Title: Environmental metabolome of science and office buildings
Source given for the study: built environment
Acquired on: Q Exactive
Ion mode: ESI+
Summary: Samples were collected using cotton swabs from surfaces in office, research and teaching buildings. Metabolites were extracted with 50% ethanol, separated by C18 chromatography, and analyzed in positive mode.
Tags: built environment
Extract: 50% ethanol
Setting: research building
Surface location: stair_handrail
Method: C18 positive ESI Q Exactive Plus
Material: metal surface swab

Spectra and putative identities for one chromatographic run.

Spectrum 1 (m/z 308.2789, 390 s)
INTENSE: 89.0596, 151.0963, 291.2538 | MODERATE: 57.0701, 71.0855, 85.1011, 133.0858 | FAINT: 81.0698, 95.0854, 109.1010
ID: C16H38NO4+; most likely C16H34O4 as [M+NH4]+. No structure assigned. Class: Organooxygen compounds. Estimated probability 0.94.
Peaks: 151.0963 C6H15O4+ loss of C10H23N; 109.1010 C8H13+ loss of C8H25NO4; 95.0854 C7H11+; 85.1011 C6H13+; 81.0698 C6H9+; 71.0855 C5H11+; 57.0701 C4H9+
Candidates for C16H34O4 [M+NH4]+, with the chance of each: 2-[2-(2-decoxyethoxy)ethoxy]ethanol, CCCCCCCCCCOCCOCCOCCO (0.49); 2-[2-[2-(8-methylnonoxy)ethoxy]ethoxy]ethanol, CC(C)CCCCCCCOCCOCCOCCO (0.14); 2-[2-[2-(3-methylnonoxy)ethoxy]ethoxy]ethanol, CCCCCCC(C)CCOCCOCCOCCO (0.06); 2-[2-[2-(7-methylnonoxy)ethoxy]ethoxy]ethanol, CCC(C)CCCCCCOCCOCCOCCO (0.04); something else (0.27)

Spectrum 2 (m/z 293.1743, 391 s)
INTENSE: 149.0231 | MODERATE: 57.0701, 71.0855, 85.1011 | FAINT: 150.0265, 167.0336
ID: C17H25O4+; most likely C17H24O4 as [M+H]+. No structure assigned. Class: Benzene and substituted derivatives. Estimated probability 0.99.
Peaks: 167.0336 C8H7O4+ loss of C9H18; 149.0231 C8H5O3+ loss of C9H20O; 85.1011 C6H13+; 71.0855 C5H11+; 57.0701 C4H9+

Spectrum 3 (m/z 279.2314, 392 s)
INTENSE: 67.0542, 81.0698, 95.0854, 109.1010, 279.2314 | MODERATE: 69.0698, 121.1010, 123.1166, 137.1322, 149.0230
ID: Composition C18H31O2+; not identified further. Class: Fatty Acyls. Estimated probability 1.00.
Peaks: 279.2314 C18H31O2+ (precursor); 137.1322 C10H17+ loss of C8H14O2; 123.1166 C9H15+ loss of C9H16O2; 121.1010 C9H13+ loss of C9H18O2; 109.1010 C8H13+ loss of C10H18O2; 95.0854 C7H11+ loss of C11H20O2; 81.0698 C6H9+ loss of C12H22O2; 69.0698 C5H9+; 67.0542 C5H7+

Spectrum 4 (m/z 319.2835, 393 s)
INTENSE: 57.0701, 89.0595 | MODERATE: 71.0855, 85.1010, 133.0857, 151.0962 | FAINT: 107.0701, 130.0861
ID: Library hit: Triethylene Glycol Monododecyl Ether; C18H38O4; [M+H]+; CCCCCCCCCCCCOCCOCCOCCO. The spectrum does not place double bonds or branches.
Peaks: 151.0962 C6H15O4+ loss of C12H24; 107.0701 C4H11O3+; 85.1010 C6H13+; 71.0855 C5H11+; 57.0701 C4H9+

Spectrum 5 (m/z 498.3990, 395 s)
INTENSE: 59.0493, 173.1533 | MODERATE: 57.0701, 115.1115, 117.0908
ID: C25H56NO8+; most likely C25H52O8 as [M+NH4]+. No structure assigned. Estimated probability 0.96.
Peaks: 173.1533 C10H21O2+; 117.0908 C6H13O2+; 115.1115 C7H15O+; 59.0493 C3H7O+; 57.0701 C4H9+
Candidates for C25H52O8 [M+NH4]+, with the chance of each: CCCCOCC(C)OCC(C)OCC(C)OCC(C)OCC(C)OCC(C)OCC(C)O (0.36); CCCCOC(C)COC(C)COC(C)COC(C)COC(C)COC(C)COC(C)CO (0.07); CCC(C)OCC(C)OCC(C)OCC(C)OCC(C)OCC(C)OCC(C)OCC(C)O (0.05); CC(C)COC(C)COC(C)COC(C)COC(C)COC(C)COC(C)COC(C)CO (0.04); something else (0.48)

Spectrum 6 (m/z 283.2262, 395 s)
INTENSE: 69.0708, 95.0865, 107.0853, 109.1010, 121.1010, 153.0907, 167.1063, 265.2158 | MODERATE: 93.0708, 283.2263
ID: C17H31O3+; most likely C17H30O3 as [M+H]+. No structure assigned. Estimated probability 0.93.
Peaks: 283.2263 C17H31O3+ (precursor); 265.2158 C17H29O2+ loss of H2O; 167.1063 C10H15O2+ loss of C7H16O; 153.0907 C9H13O2+ loss of C8H18O; 121.1010 C9H13+ loss of C8H18O3; 109.1010 C8H13+ loss of C9H18O3; 107.0853 C8H11+ loss of C9H20O3

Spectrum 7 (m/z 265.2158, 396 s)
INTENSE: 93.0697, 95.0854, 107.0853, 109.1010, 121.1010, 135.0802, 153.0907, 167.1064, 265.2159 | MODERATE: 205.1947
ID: Composition C17H29O2+; not identified further. Estimated probability 1.00.
Peaks: 265.2159 C17H29O2+ (precursor); 205.1947 C15H25+ loss of C2H4O2; 167.1064 C10H15O2+ loss of C7H14; 153.0907 C9H13O2+ loss of C8H16; 135.0802 C9H11O+ loss of C8H18O; 121.1010 C9H13+ loss of C8H16O2; 109.1010 C8H13+ loss of C9H16O2; 107.0853 C8H11+ loss of C9H18O2; 95.0854 C7H11+ loss of C10H18O2; 93.0697 C7H9+ loss of C10H20O2

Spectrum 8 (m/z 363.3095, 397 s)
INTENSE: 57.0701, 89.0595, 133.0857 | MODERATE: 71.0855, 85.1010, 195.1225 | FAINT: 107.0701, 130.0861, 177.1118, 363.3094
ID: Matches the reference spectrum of 3,6,9,12-Tetraoxatetracosan-1-ol. Formula C20H42O5, ion [M+H]+, structure CCCCCCCCCCCCOCCOCCOCCOCCO. Chain isomers are possible.
Peaks: 363.3094 C20H43O5+ (precursor); 195.1225 C8H19O5+ loss of C12H24; 107.0701 C4H11O3+; 85.1010 C6H13+; 71.0855 C5H11+; 57.0701 C4H9+

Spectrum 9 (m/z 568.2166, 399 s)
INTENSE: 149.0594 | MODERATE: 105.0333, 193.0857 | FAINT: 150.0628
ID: C30H34NO10+; most likely C30H30O10 as [M+NH4]+. No structure assigned. Estimated probability 0.99.
Peaks: 193.0857 C11H13O3+; 149.0594 C9H9O2+; 105.0333 C7H5O+
Candidates for C30H30O10 [M+NH4]+, with the chance of each: O=C(OCCOCCOC(=O)c1ccccc1C(=O)OCCOCCOC(=O)c1ccccc1)c1ccccc1 (in silico) (0.19); something else (0.81)

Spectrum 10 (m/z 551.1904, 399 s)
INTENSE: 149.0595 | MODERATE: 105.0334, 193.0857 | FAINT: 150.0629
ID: Composition C30H31O10+; not identified further. Estimated probability 0.99.
Peaks: 193.0857 C11H13O3+; 149.0595 C9H9O2+; 105.0334 C7H5O+

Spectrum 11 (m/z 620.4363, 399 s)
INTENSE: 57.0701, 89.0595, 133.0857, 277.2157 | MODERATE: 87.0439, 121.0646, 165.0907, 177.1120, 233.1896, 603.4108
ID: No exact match. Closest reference: Nonoxynol-9, CCCCCCCCCc1ccc(OCCOCCOCCOCCOCCOCCOCCOCCOCCO)cc1 ([M+NH4]+ 634.4525), shifted by -14.0157 (-CH2). So [M+NH4]+ of C32H58O10. Reads as one CH2 fewer (demethylated form or lower homolog). The scaffold is a hypothesis.
Peaks: 603.4108 C32H59O10+ loss of NH3; 277.2157 C18H29O2+; 233.1896 C16H25O+; 177.1120 C8H17O4+; 165.0907 C10H13O2+; 133.0857 C6H13O3+; 121.0646 C8H9O+; 89.0595 C4H9O2+; 87.0439 C4H7O2+; 57.0701 C4H9+

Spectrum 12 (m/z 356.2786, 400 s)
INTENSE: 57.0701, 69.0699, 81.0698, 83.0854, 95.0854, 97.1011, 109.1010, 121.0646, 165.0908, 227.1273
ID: Composition C20H38NO4+; not identified further. Estimated probability 0.99.
Peaks: 227.1273 C12H19O4+ loss of C8H19N; 165.0908 C10H13O2+ loss of C10H25NO2; 121.0646 C8H9O+; 109.1010 C8H13+; 97.1011 C7H13+; 95.0854 C7H11+; 83.0854 C6H11+; 81.0698 C6H9+; 69.0699 C5H9+; 57.0701 C4H9+
